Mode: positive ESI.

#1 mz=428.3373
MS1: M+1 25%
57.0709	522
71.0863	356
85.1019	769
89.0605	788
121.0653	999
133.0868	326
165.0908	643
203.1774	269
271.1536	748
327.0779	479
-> Ion C24H46NO5+, likely [M+NH4]+ of C24H42O5; structure open. Confidence 0.96. Eluted at 805 s. Energy setting: 30.
Assigned peaks: 165.0908 C10H13O2+; 121.0653 C8H9O+; 85.1019 C6H13+; 71.0863 C5H11+; 57.0709 C4H9+

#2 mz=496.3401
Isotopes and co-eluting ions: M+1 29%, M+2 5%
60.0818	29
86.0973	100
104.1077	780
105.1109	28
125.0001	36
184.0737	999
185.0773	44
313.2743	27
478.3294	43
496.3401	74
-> LPC 16:0, C24H50NO7P, [M+H]+; lysophosphatidylcholine by its class-specific fragments. Eluted at 816 s. Energy setting: 30.
Assigned peaks: 496.3401 C24H51NO7P+ (precursor); 478.3294 C24H49NO6P+ (loss of H2O); 184.0737 C5H15NO4P+; 104.1077 C5H14NO+; 86.0973 C5H12N+

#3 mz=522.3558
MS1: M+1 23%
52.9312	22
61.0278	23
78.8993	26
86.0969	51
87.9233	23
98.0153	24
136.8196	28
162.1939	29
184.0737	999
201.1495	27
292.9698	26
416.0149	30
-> Composition C26H53NO7P+; not identified further. Likely class: Glycerophospholipids. Confidence 0.97. Eluted at 820 s. Energy setting: 30.
Assigned peaks: 184.0737 C5H15NO4P+; 86.0969 C5H12N+

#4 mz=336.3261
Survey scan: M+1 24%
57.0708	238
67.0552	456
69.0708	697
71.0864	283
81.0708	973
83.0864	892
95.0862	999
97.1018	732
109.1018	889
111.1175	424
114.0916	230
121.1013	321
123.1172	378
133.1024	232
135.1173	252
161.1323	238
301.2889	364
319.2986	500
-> Ion C22H42NO+, likely [M+H]+ of C22H41NO; structure open. Confidence 0.92. Eluted at 848 s. Energy setting: 30.
Assigned peaks: 301.2889 C22H37+ (loss of H2O + NH3); 161.1323 C12H17+ (loss of C10H25NO); 135.1173 C10H15+; 133.1024 C10H13+; 123.1172 C9H15+; 121.1013 C9H13+; 114.0916 C6H12NO+; 111.1175 C8H15+; 109.1018 C8H13+; 97.1018 C7H13+; 95.0862 C7H11+; 83.0864 C6H11+; 81.0708 C6H9+; 71.0864 C5H11+; 69.0708 C5H9+; 67.0552 C5H7+; 57.0708 C4H9+

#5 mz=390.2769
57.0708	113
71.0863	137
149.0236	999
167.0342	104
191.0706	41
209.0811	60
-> Composition C22H41KNO2+; not identified further. This ion alone may not settle the call. Confidence 0.97. Eluted at 872 s. Energy setting: 30.
Assigned peaks: 71.0863 C5H11+; 57.0708 C4H9+

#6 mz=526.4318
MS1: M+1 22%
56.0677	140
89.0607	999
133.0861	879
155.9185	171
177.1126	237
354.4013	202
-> Ion C27H60NO8+, likely [M+NH4]+ of C27H56O8; structure open. Likely class: Organooxygen compounds. Confidence 0.94. Eluted at 876 s. Energy setting: 30.
Chance of each structure for C27H56O8 [M+NH4]+: CCCCCCCCCCCCCOCCOCCOCCOCCOCCOCCOCCO, p=19%; CCCCCCCCCCCC(C)OCCOCCOCCOCCOCCOCCOCCO (in silico), p=10%; other, p=71%

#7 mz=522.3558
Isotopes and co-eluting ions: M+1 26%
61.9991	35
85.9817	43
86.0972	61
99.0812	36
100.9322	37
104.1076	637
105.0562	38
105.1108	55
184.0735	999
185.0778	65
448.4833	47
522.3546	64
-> LPC 18:1, C26H52NO7P, [M+H]+; lysophosphatidylcholine by its class-specific fragments. Eluted at 882 s. Energy setting: 30.
Assigned peaks: 522.3546 C26H53NO7P+ (precursor); 184.0735 C5H15NO4P+; 104.1076 C5H14NO+; 86.0972 C5H12N+

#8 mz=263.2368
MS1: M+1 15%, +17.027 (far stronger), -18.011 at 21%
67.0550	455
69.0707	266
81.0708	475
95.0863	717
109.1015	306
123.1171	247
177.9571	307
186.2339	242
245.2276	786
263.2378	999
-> Composition C18H31O+; not identified further. Confidence 1.00. Eluted at 886 s. Energy setting: 30.
Assigned peaks: 263.2378 C18H31O+ (precursor); 245.2276 C18H29+ (loss of H2O); 123.1171 C9H15+ (loss of C9H16O); 109.1015 C8H13+ (loss of C10H18O); 95.0863 C7H11+ (loss of C11H20O); 81.0708 C6H9+ (loss of C12H22O); 69.0707 C5H9+ (loss of C13H22O); 67.0550 C5H7+ (loss of C13H24O)

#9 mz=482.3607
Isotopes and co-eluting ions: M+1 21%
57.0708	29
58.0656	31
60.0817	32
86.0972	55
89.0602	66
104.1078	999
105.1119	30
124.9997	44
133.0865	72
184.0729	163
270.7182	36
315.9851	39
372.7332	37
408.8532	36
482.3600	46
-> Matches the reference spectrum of LPC O-16:0: C24H52NO6P, ion [M+H]+. The isomer PC O-16:0 fits about as well. Belongs to ether lysophosphatidylcholine. Eluted at 952 s. Energy setting: 30.
Assigned peaks: 482.3600 C24H53NO6P+ (precursor); 184.0729 C5H15NO4P+; 124.9997 C2H6O4P+; 104.1078 C5H14NO+; 86.0972 C5H12N+; 60.0817 C3H10N+; 57.0708 C4H9+

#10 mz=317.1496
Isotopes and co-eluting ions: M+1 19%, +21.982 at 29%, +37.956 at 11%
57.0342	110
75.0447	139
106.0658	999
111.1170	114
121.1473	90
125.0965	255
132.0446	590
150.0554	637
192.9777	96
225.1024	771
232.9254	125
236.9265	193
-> Ion C17H21N2O4+, likely [M+H]+ of C17H20N2O4; structure open. Confidence 0.71. Eluted at 953 s. Energy setting: 30.
Chance of each structure for C17H20N2O4 [M+H]+: Nc1ccc(Cc2ccc(NC(=O)OCC(O)CO)cc2)cc1 (in silico), p=18%; other, p=82%
Assigned peaks: 225.1024 C14H13N2O+ (loss of C3H8O3); 150.0554 C8H8NO2+ (loss of C9H13NO2); 132.0446 C8H6NO+ (loss of C9H15NO3); 125.0965 C8H13O+ (loss of C9H8N2O3); 111.1170 C8H15+; 106.0658 C7H8N+; 75.0447 C3H7O2+; 57.0342 C3H5O+

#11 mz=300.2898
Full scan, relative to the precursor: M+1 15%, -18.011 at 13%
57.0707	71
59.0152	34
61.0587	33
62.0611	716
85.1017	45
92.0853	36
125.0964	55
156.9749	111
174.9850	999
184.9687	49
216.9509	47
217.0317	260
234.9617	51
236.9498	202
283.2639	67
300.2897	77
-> Level 3: NAE 16:0 | C18H37NO2 | [M+H]+. The spectrum gives chain length, not branching or attachment site. Eluted at 971 s. Energy setting: 30.
Assigned peaks: 300.2897 C18H38NO2+ (precursor); 283.2639 C18H35O2+ (loss of NH3); 125.0964 C8H13O+ (loss of C10H25NO); 85.1017 C6H13+; 62.0611 C2H8NO+; 57.0707 C4H9+

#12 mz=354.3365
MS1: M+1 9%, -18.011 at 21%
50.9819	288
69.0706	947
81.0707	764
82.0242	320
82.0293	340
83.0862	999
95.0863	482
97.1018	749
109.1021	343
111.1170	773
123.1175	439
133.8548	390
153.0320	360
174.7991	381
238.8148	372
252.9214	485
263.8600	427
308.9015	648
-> Composition C22H44NO2+; not identified further. Confidence 0.95. Eluted at 990 s. Energy setting: 30.
Assigned peaks: 123.1175 C9H15+; 111.1170 C8H15+; 109.1021 C8H13+; 97.1018 C7H13+; 95.0863 C7H11+; 83.0862 C6H11+; 82.0293 C4H4NO+; 81.0707 C6H9+; 69.0706 C5H9+

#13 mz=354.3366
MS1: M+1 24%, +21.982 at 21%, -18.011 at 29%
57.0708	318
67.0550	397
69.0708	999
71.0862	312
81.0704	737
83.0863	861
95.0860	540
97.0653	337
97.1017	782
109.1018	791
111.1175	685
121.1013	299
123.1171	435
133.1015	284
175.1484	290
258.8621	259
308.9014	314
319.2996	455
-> Composition C22H44NO2+; not identified further. Confidence 1.00. Eluted at 1055 s. Energy setting: 30.
Assigned peaks: 319.2996 C22H39O+ (loss of H2O + NH3); 175.1484 C13H19+ (loss of C9H25NO2); 133.1015 C10H13+; 123.1171 C9H15+; 121.1013 C9H13+; 111.1175 C8H15+; 109.1018 C8H13+; 97.1017 C7H13+; 97.0653 C6H9O+; 95.0860 C7H11+; 83.0863 C6H11+; 81.0704 C6H9+; 71.0862 C5H11+; 69.0708 C5H9+; 67.0550 C5H7+; 57.0708 C4H9+

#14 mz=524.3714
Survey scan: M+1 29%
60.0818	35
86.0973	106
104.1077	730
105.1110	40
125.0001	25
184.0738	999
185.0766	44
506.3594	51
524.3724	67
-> LPC 18:0, C26H54NO7P, [M+H]+; lysophosphatidylcholine by its class-specific fragments. Eluted at 1084 s. Energy setting: 30.
Assigned peaks: 524.3724 C26H55NO7P+ (precursor); 184.0738 C5H15NO4P+; 104.1077 C5H14NO+; 86.0973 C5H12N+

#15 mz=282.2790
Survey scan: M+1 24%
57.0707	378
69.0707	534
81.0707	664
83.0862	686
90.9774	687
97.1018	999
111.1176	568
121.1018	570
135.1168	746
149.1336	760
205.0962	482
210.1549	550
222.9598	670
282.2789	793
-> Composition C18H36NO+; not identified further. Confidence 0.98. Eluted at 1122 s. Energy setting: 30.
Assigned peaks: 282.2789 C18H36NO+ (precursor); 149.1336 C11H17+ (loss of C7H19NO); 135.1168 C10H15+ (loss of C8H21NO); 121.1018 C9H13+ (loss of C9H23NO); 111.1176 C8H15+ (loss of C10H21NO); 97.1018 C7H13+ (loss of C11H23NO); 83.0862 C6H11+ (loss of C12H25NO); 81.0707 C6H9+; 69.0707 C5H9+; 57.0707 C4H9+

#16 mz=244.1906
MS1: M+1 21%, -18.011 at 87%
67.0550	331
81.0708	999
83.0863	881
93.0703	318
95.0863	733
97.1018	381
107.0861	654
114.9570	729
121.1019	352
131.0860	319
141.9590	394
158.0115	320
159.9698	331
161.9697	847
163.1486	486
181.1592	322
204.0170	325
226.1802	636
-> Composition C13H26NO3+; not identified further. Confidence 0.95. Eluted at 1179 s. Energy setting: 30.
Assigned peaks: 226.1802 C13H24NO2+ (loss of H2O); 181.1592 C12H21O+ (loss of CH5NO2); 163.1486 C12H19+ (loss of CH7NO3); 131.0860 C10H11+ (loss of C3H15NO3); 121.1019 C9H13+ (loss of C4H13NO3); 107.0861 C8H11+ (loss of C5H15NO3); 97.1018 C7H13+ (loss of C6H13NO3); 95.0863 C7H11+ (loss of C6H15NO3); 93.0703 C7H9+ (loss of C6H17NO3); 83.0863 C6H11+ (loss of C7H15NO3); 81.0708 C6H9+ (loss of C7H17NO3); 67.0550 C5H7+ (loss of C8H19NO3)

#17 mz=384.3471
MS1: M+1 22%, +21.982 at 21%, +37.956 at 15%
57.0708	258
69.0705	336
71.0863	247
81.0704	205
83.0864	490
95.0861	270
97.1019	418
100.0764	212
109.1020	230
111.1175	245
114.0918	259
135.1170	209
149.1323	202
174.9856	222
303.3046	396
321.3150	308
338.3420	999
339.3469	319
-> Ion C23H46NO3+, likely [M+H]+ of C23H45NO3; structure open. Confidence 0.93. Eluted at 1200 s. Energy setting: 30.
Chance of each structure for C23H45NO3 [M+H]+: 23-amino-23-oxotricosanoic acid, NC(=O)CCCCCCCCCCCCCCCCCCCCCC(=O)O, p=14%; other, p=86%
Assigned peaks: 338.3420 C22H44NO+ (loss of CH2O2); 303.3046 C22H39+ (loss of CH7NO3); 149.1323 C11H17+; 135.1170 C10H15+; 114.0918 C6H12NO+; 111.1175 C8H15+; 109.1020 C8H13+; 100.0764 C5H10NO+; 97.1019 C7H13+; 95.0861 C7H11+; 83.0864 C6H11+; 81.0704 C6H9+; 71.0863 C5H11+; 69.0705 C5H9+; 57.0708 C4H9+

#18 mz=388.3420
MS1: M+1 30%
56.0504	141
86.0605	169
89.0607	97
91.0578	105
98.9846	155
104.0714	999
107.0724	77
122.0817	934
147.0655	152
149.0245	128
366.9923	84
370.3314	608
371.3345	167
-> Ion C22H46NO4+, likely [M+H]+ of C22H45NO4; structure open. Likely class: Fatty Acyls. Confidence 0.96. Eluted at 1209 s. Energy setting: 30.
Chance of each structure for C22H45NO4 [M+H]+: [bis(2-hydroxyethyl)amino] octadecanoate, CCCCCCCCCCCCCCCCCC(=O)ON(CCO)CCO, p=17%; [2-amino-3-hydroxy-2-(hydroxymethyl)propyl] octadecanoate, CCCCCCCCCCCCCCCCCC(=O)OCC(N)(CO)CO, p=15%; other, p=68%
Assigned peaks: 147.0655 C6H11O4+; 122.0817 C4H12NO3+; 104.0714 C4H10NO2+; 86.0605 C4H8NO+; 56.0504 C3H6N+

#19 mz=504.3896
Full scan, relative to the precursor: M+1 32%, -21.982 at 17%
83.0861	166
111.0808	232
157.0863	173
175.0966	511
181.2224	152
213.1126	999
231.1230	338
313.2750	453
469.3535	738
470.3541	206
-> Composition C27H54NO7+; not identified further. Likely class: Glycerolipids. Confidence 1.00. Eluted at 1227 s. Energy setting: 30.
Assigned peaks: 469.3535 C27H49O6+ (loss of H2O + NH3); 313.2750 C19H37O3+ (loss of C8H17NO4); 231.1230 C11H19O5+; 213.1126 C11H17O4+; 175.0966 C8H15O4+; 157.0863 C8H13O3+; 111.0808 C7H11O+; 83.0861 C6H11+

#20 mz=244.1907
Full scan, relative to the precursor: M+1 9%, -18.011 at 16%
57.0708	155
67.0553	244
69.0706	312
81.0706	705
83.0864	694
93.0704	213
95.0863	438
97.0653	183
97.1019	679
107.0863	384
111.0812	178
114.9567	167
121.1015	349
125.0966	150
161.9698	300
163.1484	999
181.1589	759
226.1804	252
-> Ion C13H26NO3+, likely [M+H]+ of C13H25NO3; structure open. Likely class: Fatty Acyls. Confidence 0.90. Eluted at 1244 s. Energy setting: 30.
Chance of each structure for C13H25NO3 [M+H]+: 13-amino-13-oxotridecanoic acid, NC(=O)CCCCCCCCCCCC(=O)O (in silico), p=13%; other, p=87%
Assigned peaks: 226.1804 C13H24NO2+ (loss of H2O); 181.1589 C12H21O+ (loss of CH5NO2); 163.1484 C12H19+ (loss of CH7NO3); 125.0966 C8H13O+ (loss of C5H13NO2); 121.1015 C9H13+ (loss of C4H13NO3); 111.0812 C7H11O+ (loss of C6H15NO2); 107.0863 C8H11+ (loss of C5H15NO3); 97.1019 C7H13+ (loss of C6H13NO3); 97.0653 C6H9O+ (loss of C7H17NO2); 95.0863 C7H11+ (loss of C6H15NO3); 93.0704 C7H9+ (loss of C6H17NO3); 83.0864 C6H11+ (loss of C7H15NO3); 81.0706 C6H9+ (loss of C7H17NO3); 69.0706 C5H9+ (loss of C8H17NO3); 67.0553 C5H7+ (loss of C8H19NO3); 57.0708 C4H9+ (loss of C9H17NO3)

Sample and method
Species named by the depositors: Reticulitermes speratus
Acquired on: Q Exactive
Run details: isolate: PKMC_MT548; organism: Reticulitermes speratus; sex: male; tissue: Primary king midgut content
Accession: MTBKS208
